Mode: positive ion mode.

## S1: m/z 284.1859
peak 57.070 / 0.21 <C4H9+>
peak 69.070 / 0.19 <C5H9+>
peak 71.086 / 0.15 <C5H11+>
peak 81.070 / 0.23 <C6H9+>
peak 83.086 / 0.16 <C6H11+>
peak 89.060 / 0.32
peak 95.086 / 0.23 <C7H11+>
peak 105.070 / 0.17 <C8H9+>
peak 107.086 / 0.18 <C8H11+>
peak 119.086 / 0.20 <C9H11+>
peak 131.086 / 0.18 <C10H11+>
peak 133.086 / 0.15
peak 133.101 / 0.68 <C10H13+>
peak 135.044 / 0.18 <C8H7O2+>
peak 143.086 / 0.28 <C11H11+>
peak 145.101 / 0.24 <C11H13+>
peak 157.101 / 0.45 <C12H13+>
peak 185.133 / 0.67 <C14H17+ (CH9NO4 lost)>
peak 195.117 / 0.37 <C15H15+ (H11NO4 lost)>
peak 203.143 / 0.29 <C14H19O+ (CH7NO3 lost)>
peak 213.128 / 1.00 <C15H17O+ (H9NO3 lost)>
peak 231.138 / 0.78 <C15H19O2+ (2 H2O + NH3 lost)>
Interpretation: Ion C15H26NO4+, likely [M+NH4]+ of C15H22O4; structure open. Class: Prenol lipids. (p = 0.99). Retention 2.6 min.

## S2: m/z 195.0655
peak 135.044 / 1.00 <C8H7O2+ (C2H4O2 lost)>
peak 136.048 / 0.04
peak 149.107 / 0.17
peak 177.102 / 0.11
peak 178.086 / 0.06
Interpretation: Ion C10H11O4+, likely [M+H]+ of C10H10O4; structure open. (p = 0.96). Retention 2.5 min.
Possible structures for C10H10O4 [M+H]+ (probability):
  43% Piperonyl acetate, CC(=O)OCc1ccc2c(c1)OCO2
  3% 3-deoxoisoochracinic acid, O=C(O)CC1OCc2c(O)cccc21
  3% 3-(1,3-benzodioxol-5-yl)propanoic acid, O=C(O)CCc1ccc2c(c1)OCO2
  51% not listed

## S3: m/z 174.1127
peak 86.096 / 1.00 <C5H12N+ (C3H4O3 lost)>
peak 128.107 / 0.35 <C7H14NO+ (CH2O2 lost)>
peak 132.102 / 0.35 <C6H14NO2+ (C2H2O lost)>
Interpretation: C8H15NO3, seen as [M+H]+. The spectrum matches N-acetyl-l-leucine, CC(=O)NC(CC(C)C)C(=O)O (MSI level 2). The isomer N-Acetyl-D-allo-isoleucine (CCC(C)C(N=C(C)O)C(=O)O) fits about as well. Belongs to Carboxylic acids and derivatives. Retention 2.5 min.

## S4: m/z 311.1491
peak 89.060 / 0.16 <C4H9O2+>
peak 95.086 / 0.28 <C7H11+>
peak 99.044 / 0.19 <C5H7O2+>
peak 123.044 / 0.18 <C7H7O2+>
peak 123.080 / 0.16 <C8H11O+>
peak 133.065 / 0.17 <C9H9O+>
peak 135.044 / 0.12 <C8H7O2+>
peak 141.055 / 0.24 <C7H9O3+>
peak 141.091 / 0.61 <C8H13O2+>
peak 161.060 / 1.00 <C10H9O2+>
peak 169.050 / 0.16 <C8H9O4+>
peak 187.097 / 0.19 <C9H15O4+>
peak 191.070 / 0.18 <C11H11O3+>
peak 201.091 / 0.16 <C13H13O2+>
peak 219.065 / 0.59
peak 219.099 / 0.12
peak 229.122 / 0.24 <C15H17O2+ (CH6O4 lost)>
peak 247.133 / 0.13 <C15H19O3+ (CH2O2 + H2O lost)>
peak 257.117 / 0.60 <C16H17O3+ (3 H2O lost)>
peak 275.128 / 0.43 <C16H19O4+ (2 H2O lost)>
peak 293.138 / 0.34 <C16H21O5+ (H2O lost)>
peak 311.149 / 0.59 <C16H23O6+ (precursor)>
Interpretation: Composition C16H23O6+; not identified further. (p = 1.00). Retention 2.6 min.

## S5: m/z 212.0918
peak 57.070 / 0.67 <C4H9+>
peak 70.065 / 0.06 <C4H8N+>
peak 81.070 / 0.04 <C6H9+>
peak 85.065 / 0.11 <C5H9O+>
peak 98.024 / 0.11 <C4H4NO2+>
peak 128.034 / 0.09 <C5H6NO3+ (C5H8O lost)>
peak 135.044 / 0.50 <C8H7O2+ (C2H7NO2 lost)>
peak 140.034 / 1.00 <C6H6NO3+ (C4H8O lost)>
peak 151.074 / 0.04
peak 152.071 / 0.13 <C8H10NO2+ (C2H4O2 lost)>
peak 153.055 / 0.05 <C8H9O3+ (C2H5NO lost)>
peak 158.045 / 0.06 <C6H8NO4+ (C4H6 lost)>
peak 170.081 / 0.55 <C8H12NO3+ (C2H2O lost)>
peak 171.081 / 0.09
peak 185.071 / 0.04
peak 194.081 / 0.13 <C10H12NO3+ (H2O lost)>
peak 195.029 / 0.05
peak 195.065 / 0.08 <C10H11O4+ (NH3 lost)>
peak 212.092 / 0.54 <C10H14NO4+ (precursor)>
Interpretation: Ion C10H14NO4+, likely [M+H]+ of C10H13NO4; structure open. (p = 0.77). Retention 2.4 min.

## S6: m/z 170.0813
peak 69.070 / 0.05 <C5H9+>
peak 72.044 / 0.07 <C3H6NO+ (C5H6O2 lost)>
peak 81.070 / 0.05 <C6H9+ (C2H3NO3 lost)>
peak 83.049 / 0.06 <C5H7O+ (C3H5NO2 lost)>
peak 85.028 / 0.05 <C4H5O2+ (C4H7NO lost)>
peak 89.071 / 0.12
peak 97.065 / 0.07 <C6H9O+ (C2H3NO2 lost)>
peak 107.049 / 0.05 <C7H7O+ (CH5NO2 lost)>
peak 111.044 / 0.17 <C6H7O2+ (C2H5NO lost)>
peak 123.081 / 0.06
peak 125.060 / 0.50 <C7H9O2+ (CH3NO lost)>
peak 128.062 / 0.07
peak 128.071 / 0.08 <C6H10NO2+ (C2H2O lost)>
peak 128.951 / 0.07
peak 143.071 / 0.24 <C7H11O3+ (HCN lost)>
peak 143.086 / 0.35
peak 146.962 / 0.08
peak 148.019 / 0.05
peak 152.071 / 0.16 <C8H10NO2+ (H2O lost)>
peak 153.055 / 0.51 <C8H9O3+ (NH3 lost)>
peak 153.091 / 0.05
peak 170.081 / 1.00 <C8H12NO3+ (precursor)>
Interpretation: Composition C8H12NO3+; not identified further. (p = 0.97). Retention 2.6 min.

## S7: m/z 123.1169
peak 67.054 / 0.36 <C5H7+ (C4H8 lost)>
peak 79.054 / 0.06 <C6H7+ (C3H8 lost)>
peak 80.050 / 0.04
peak 81.070 / 1.00 <C6H9+ (C3H6 lost)>
peak 82.073 / 0.04
peak 95.049 / 0.13
peak 95.086 / 0.08 <C7H11+ (C2H4 lost)>
peak 123.117 / 0.31 <C9H15+ (precursor)>
Interpretation: Composition C9H15+; not identified further. (p = 1.00). Retention 2.6 min.

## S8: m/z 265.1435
peak 105.070 / 0.32 <C8H9+>
peak 119.086 / 0.36 <C9H11+>
peak 120.081 / 0.63
peak 121.065 / 0.30 <C8H9O+>
peak 133.065 / 0.35 <C9H9O+>
peak 135.080 / 0.65 <C9H11O+>
peak 147.081 / 0.32 <C10H11O+>
peak 159.081 / 0.33 <C11H11O+>
peak 159.117 / 0.35 <C12H15+>
peak 161.096 / 0.47 <C11H13O+>
peak 162.091 / 0.38
peak 165.091 / 0.37 <C10H13O2+>
peak 175.075 / 0.80 <C11H11O2+ (C4H10O2 lost)>
peak 175.112 / 0.47 <C12H15O+ (C3H6O3 lost)>
peak 187.112 / 0.54 <C13H15O+ (C2H6O3 lost)>
peak 201.127 / 0.44 <C14H17O+ (CH2O2 + H2O lost)>
peak 203.107 / 0.61 <C13H15O2+ (C2H6O2 lost)>
peak 219.065 / 0.37
peak 229.122 / 0.37 <C15H17O2+ (2 H2O lost)>
peak 244.086 / 0.29
peak 247.133 / 0.67 <C15H19O3+ (H2O lost)>
peak 265.144 / 1.00 <C15H21O4+ (precursor)>
Interpretation: Formula only (level 4): ion C15H21O4+; adduct uncertain. Retention 2.6 min.

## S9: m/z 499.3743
peak 84.081 / 0.06 <C5H10N+>
peak 102.091 / 0.56 <C5H12NO+>
peak 116.107 / 0.95 <C6H14NO+>
peak 123.117 / 0.13 <C9H15+>
peak 128.107 / 0.04 <C7H14NO+>
peak 142.123 / 0.05 <C8H16NO+>
peak 184.170 / 0.11 <C11H22NO+>
peak 198.185 / 0.04 <C12H24NO+>
peak 275.089 / 0.06
peak 281.069 / 0.04
peak 282.073 / 0.04
peak 302.197 / 0.08 <C15H28NO5+>
peak 316.211 / 0.04 <C16H30NO5+>
peak 440.109 / 0.04
peak 458.120 / 0.11
peak 499.374 / 1.00 <C27H51N2O6+ (precursor)>
Interpretation: Ion C27H51N2O6+, likely [M+H]+ of C27H50N2O6; structure open. (p = 0.95). Retention 2.5 min.

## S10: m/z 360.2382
peak 81.070 / 0.06 <C6H9+>
peak 84.081 / 0.03 <C5H10N+>
peak 102.091 / 0.13 <C5H12NO+>
peak 106.086 / 0.09 <C4H12NO2+>
peak 115.039 / 0.05 <C5H7O3+>
peak 123.117 / 0.19 <C9H15+>
peak 146.118 / 0.65 <C7H16NO2+>
peak 147.121 / 0.03
peak 159.065 / 0.07 <C7H11O4+>
peak 220.118 / 0.14 <C9H18NO5+>
peak 260.149 / 0.26 <C12H22NO5+>
peak 360.238 / 1.00 <C18H34NO6+ (precursor)>
Interpretation: Ion C18H34NO6+, likely [M+H]+ of C18H33NO6; structure open. Class: Fatty Acyls. (p = 0.98). Retention 2.6 min.
Possible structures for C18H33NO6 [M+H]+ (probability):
  13% COC(=O)CCC(=O)OCCOCCN1C(C)(C)CC(O)CC1(C)C (in silico)
  7% COC(=O)CCC(=O)OC1CC(C)(C)N(OCC(C)(C)O)C(C)(C)C1
  80% not listed

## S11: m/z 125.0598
peak 55.055 / 0.08 <C4H7+ (C3H2O2 lost)>
peak 65.039 / 0.07 <C5H5+ (C2H4O2 lost)>
peak 67.054 / 0.09 <C5H7+ (C2H2O2 lost)>
peak 69.034 / 0.18 <C4H5O+ (C3H4O lost)>
peak 69.070 / 0.06 <C5H9+ (C2O2 lost)>
peak 79.018 / 0.53 <C5H3O+ (C2H6O lost)>
peak 79.054 / 0.23 <C6H7+ (CH2O2 lost)>
peak 80.050 / 0.10
peak 81.070 / 0.09 <C6H9+ (CO2 lost)>
peak 82.041 / 0.13
peak 82.065 / 0.07
peak 83.049 / 0.13 <C5H7O+ (C2H2O lost)>
peak 84.960 / 0.07
peak 96.044 / 0.10
peak 97.028 / 0.53 <C5H5O2+ (C2H4 lost)>
peak 97.065 / 0.48 <C6H9O+ (CO lost)>
peak 98.060 / 0.06
peak 107.049 / 0.14 <C7H7O+ (H2O lost)>
peak 107.086 / 0.07
peak 108.044 / 0.12
peak 111.044 / 0.07 <C6H7O2+ (CH2 lost)>
peak 125.060 / 1.00 <C7H9O2+ (precursor)>
Interpretation: Composition C7H9O2+; not identified further. (p = 1.00). Retention 2.4 min.

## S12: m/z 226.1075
peak 55.055 / 0.08 <C4H7+>
peak 80.050 / 0.12 <C5H6N+>
peak 83.049 / 0.05 <C5H7O+>
peak 101.060 / 0.24 <C5H9O2+>
peak 108.044 / 0.32 <C6H6NO+>
peak 120.081 / 0.08 <C8H10N+>
peak 122.060 / 0.10 <C7H8NO+>
peak 133.065 / 0.05 <C9H9O+ (C2H7NO3 lost)>
peak 135.044 / 0.22 <C8H7O2+ (C3H9NO2 lost)>
peak 148.076 / 0.05 <C9H10NO+ (C2H6O3 lost)>
peak 150.091 / 0.20 <C9H12NO+ (C2H4O3 lost)>
peak 161.096 / 0.05
peak 162.091 / 0.09 <C10H12NO+ (CH2O2 + H2O lost)>
peak 180.102 / 1.00 <C10H14NO2+ (CH2O2 lost)>
peak 181.106 / 0.05
peak 208.097 / 0.50 <C11H14NO3+ (H2O lost)>
Interpretation: Ion C11H16NO4+, likely [M+H]+ of C11H15NO4; structure open. (p = 0.99). Retention 2.7 min.
Possible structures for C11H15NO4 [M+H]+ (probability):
  11% 5-[2-formyl-5-(hydroxymethyl)pyrrol-1-yl]pentanoic acid, O=Cc1ccc(CO)n1CCCCC(=O)O (in silico)
  89% not listed

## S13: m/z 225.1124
peak 132.081 / 0.06
peak 133.065 / 0.23 <C9H9O+ (C3H8O3 lost)>
peak 134.097 / 0.04
peak 135.044 / 1.00 <C8H7O2+ (C4H10O2 lost)>
peak 136.048 / 0.05
peak 145.065 / 0.07 <C10H9O+ (C2H8O3 lost)>
peak 147.080 / 0.04 <C10H11O+ (C2H6O3 lost)>
peak 161.096 / 0.13 <C11H13O+ (CH2O2 + H2O lost)>
peak 171.081 / 0.11 <C12H11O+ (3 H2O lost)>
peak 178.086 / 0.06
peak 180.102 / 0.05
peak 184.097 / 0.11
peak 189.091 / 0.08 <C12H13O2+ (2 H2O lost)>
peak 206.081 / 0.23
peak 207.083 / 0.06
peak 207.101 / 0.06 <C12H15O3+ (H2O lost)>
Interpretation: Ion C12H17O4+, likely [M+H]+ of C12H16O4; structure open. (p = 0.96). Retention 2.6 min.

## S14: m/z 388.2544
peak 89.060 / 1.00 <C4H9O2+ (*CCOCCO)>
peak 133.086 / 0.62 <C6H13O3+ (*CCOCCOCCO)>
peak 177.112 / 0.21 <C8H17O4+ (*CCOCCOCCOCCO)>
peak 371.227 / 0.31 <C16H35O9+ (NH3 lost)>
Interpretation: [M+NH4]+ of C16H34O9: Octaethylene glycol, OCCOCCOCCOCCOCCOCCOCCOCCO. Class: Organooxygen compounds. (p = 0.91). Retention 2.6 min.
Possible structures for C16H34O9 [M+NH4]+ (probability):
  91% Octaethylene glycol, OCCOCCOCCOCCOCCOCCOCCOCCO
  9% not listed

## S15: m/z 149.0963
peak 55.018 / 0.06 <C3H3O+ (C7H10 lost)>
peak 67.054 / 0.03 <C5H7+ (C5H6O lost)>
peak 79.054 / 0.28 <C6H7+ (C4H6O lost)>
peak 81.070 / 0.04 <C6H9+ (C4H4O lost)>
peak 91.054 / 0.09 <C7H7+ (C3H6O lost)>
peak 93.070 / 0.61 <C7H9+ (C3H4O lost)>
peak 94.073 / 0.04
peak 95.049 / 0.03 <C6H7O+ (C4H6 lost)>
peak 103.054 / 0.14 <C8H7+ (C2H6O lost)>
peak 105.034 / 0.43 <C7H5O+ (C3H8 lost)>
peak 105.070 / 0.08 <C8H9+ (C2H4O lost)>
peak 106.037 / 0.03
peak 106.066 / 0.05
peak 107.049 / 0.15 <C7H7O+ (C3H6 lost)>
peak 107.086 / 0.21 <C8H11+ (C2H2O lost)>
peak 121.029 / 0.06
peak 121.065 / 0.19 <C8H9O+ (C2H4 lost)>
peak 121.101 / 0.26
peak 122.060 / 0.03
peak 131.049 / 0.09
peak 131.086 / 0.18 <C10H11+ (H2O lost)>
peak 149.096 / 1.00 <C10H13O+ (precursor)>
Interpretation: Composition C10H13O+; not identified further. (p = 1.00). Retention 2.7 min.

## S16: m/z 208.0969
peak 55.055 / 0.30 <C4H7+>
peak 80.050 / 0.17 <C5H6N+>
peak 83.049 / 0.18 <C5H7O+>
peak 101.060 / 0.66 <C5H9O2+>
peak 108.044 / 1.00 <C6H6NO+>
peak 120.081 / 0.37 <C8H10N+ (C3H4O3 lost)>
peak 121.101 / 0.07
peak 122.060 / 0.34 <C7H8NO+ (C4H6O2 lost)>
peak 131.086 / 0.14 <C10H11+ (CH3NO3 lost)>
peak 133.065 / 0.20 <C9H9O+ (C2H5NO2 lost)>
peak 134.096 / 0.06 <C9H12N+ (C2H2O3 lost)>
peak 135.044 / 0.69 <C8H7O2+ (C3H7NO lost)>
peak 136.048 / 0.11
peak 148.076 / 0.17 <C9H10NO+ (C2H4O2 lost)>
peak 149.096 / 0.12 <C10H13O+ (CHNO2 lost)>
peak 150.091 / 0.22 <C9H12NO+ (C2H2O2 lost)>
peak 161.096 / 0.10
peak 162.091 / 0.23 <C10H12NO+ (CH2O2 lost)>
peak 171.080 / 0.07
peak 180.102 / 0.68 <C10H14NO2+ (CO lost)>
peak 191.107 / 0.08
peak 208.097 / 0.43 <C11H14NO3+ (precursor)>
Interpretation: Composition C11H14NO3+; not identified further. (p = 0.98). Retention 2.7 min.

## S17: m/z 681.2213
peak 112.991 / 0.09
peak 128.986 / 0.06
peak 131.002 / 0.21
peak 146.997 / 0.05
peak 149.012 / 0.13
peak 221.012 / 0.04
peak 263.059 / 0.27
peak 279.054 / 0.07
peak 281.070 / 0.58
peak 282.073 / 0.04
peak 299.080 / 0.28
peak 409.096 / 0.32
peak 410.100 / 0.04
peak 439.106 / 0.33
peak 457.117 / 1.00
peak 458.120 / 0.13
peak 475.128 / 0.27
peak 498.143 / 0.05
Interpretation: Unknown. Retention 2.5 min.

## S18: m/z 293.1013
peak 105.068 / 0.06
peak 133.065 / 0.42 <C9H9O+>
peak 134.066 / 0.04
peak 135.044 / 0.26 <C8H7O2+>
peak 193.139 / 0.08
peak 201.091 / 0.08 <C13H13O2+ (C2H4O4 lost)>
peak 202.108 / 0.06
peak 213.091 / 0.06 <C14H13O2+ (CH4O4 lost)>
peak 229.086 / 0.21 <C14H13O3+ (CH2O2 + H2O lost)>
peak 231.101 / 0.04 <C14H15O3+ (CH2O3 lost)>
peak 239.070 / 0.06 <C15H11O3+ (3 H2O lost)>
peak 252.072 / 0.13
peak 257.081 / 1.00 <C15H13O4+ (2 H2O lost)>
peak 258.084 / 0.10
peak 261.021 / 0.15
peak 275.091 / 0.37 <C15H15O5+ (H2O lost)>
peak 293.103 / 0.09 <C15H17O6+ (precursor)>
Interpretation: Ion C15H17O6+, likely [M+H]+ of C15H16O6; structure open. (p = 0.99). Retention 2.5 min.
Possible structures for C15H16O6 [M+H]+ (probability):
  49% Altenuene, COc1cc(O)c2c(c1)C1=CC(O)C(O)CC1(C)OC2=O
  51% not listed

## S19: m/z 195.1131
peak 123.092 / 0.18 <C7H11N2+ (C3H4O2 lost)>
peak 135.044 / 0.70 <C8H7O2+ (C2H8N2 lost)>
peak 136.039 / 0.03 <C7H6NO2+ (C3H9N lost)>
peak 136.048 / 0.04
peak 149.107 / 0.72 <C9H13N2+ (CH2O2 lost)>
peak 150.111 / 0.04
peak 177.102 / 0.50 <C10H13N2O+ (H2O lost)>
peak 178.086 / 0.08 <C10H12NO2+ (NH3 lost)>
peak 178.105 / 0.03
peak 195.113 / 1.00 <C10H15N2O2+ (precursor)>
Interpretation: Composition C10H15N2O2+; not identified further. (p = 0.99). Retention 2.6 min.
Possible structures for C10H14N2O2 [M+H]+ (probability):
  11% 3-ethyl-4-(1H-imidazol-5-ylmethyl)oxolan-2-one, CCC1C(=O)OCC1Cc1cnc[nH]1
  7% Laccarin, CC(O)=C1C(O)=NC2C1=NCCC2C
  4% 3-(4,5,6,7-tetrahydro-1H-benzimidazol-2-yl)propanoic acid, O=C(O)CCc1nc2c([nH]1)CCCC2
  78% not listed

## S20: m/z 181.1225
peak 79.054 / 0.28 <C6H7+>
peak 93.070 / 0.27 <C7H9+ (C4H8O2 lost)>
peak 95.049 / 0.05 <C6H7O+ (C5H10O lost)>
peak 107.086 / 0.04 <C8H11+ (C3H6O2 lost)>
peak 121.101 / 1.00
peak 122.105 / 0.07
peak 135.080 / 0.06 <C9H11O+ (C2H6O lost)>
peak 139.039 / 0.05
peak 139.075 / 0.05 <C8H11O2+ (C3H6 lost)>
peak 149.096 / 0.25 <C10H13O+ (CH4O lost)>
peak 163.075 / 0.05
peak 181.122 / 0.17 <C11H17O2+ (precursor)>
Interpretation: Composition C11H17O2+; not identified further. (p = 1.00). Retention 2.7 min.

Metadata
Species: Alternaria
MS platform: Q Exactive
Preparation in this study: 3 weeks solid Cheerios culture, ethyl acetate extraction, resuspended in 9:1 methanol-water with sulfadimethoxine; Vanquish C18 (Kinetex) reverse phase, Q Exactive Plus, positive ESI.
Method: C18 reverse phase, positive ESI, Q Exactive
Extract: ethyl acetate
Material: fungal culture extract
Time: 3 weeks
Title: Chemical and Genetic Fungal Diversity
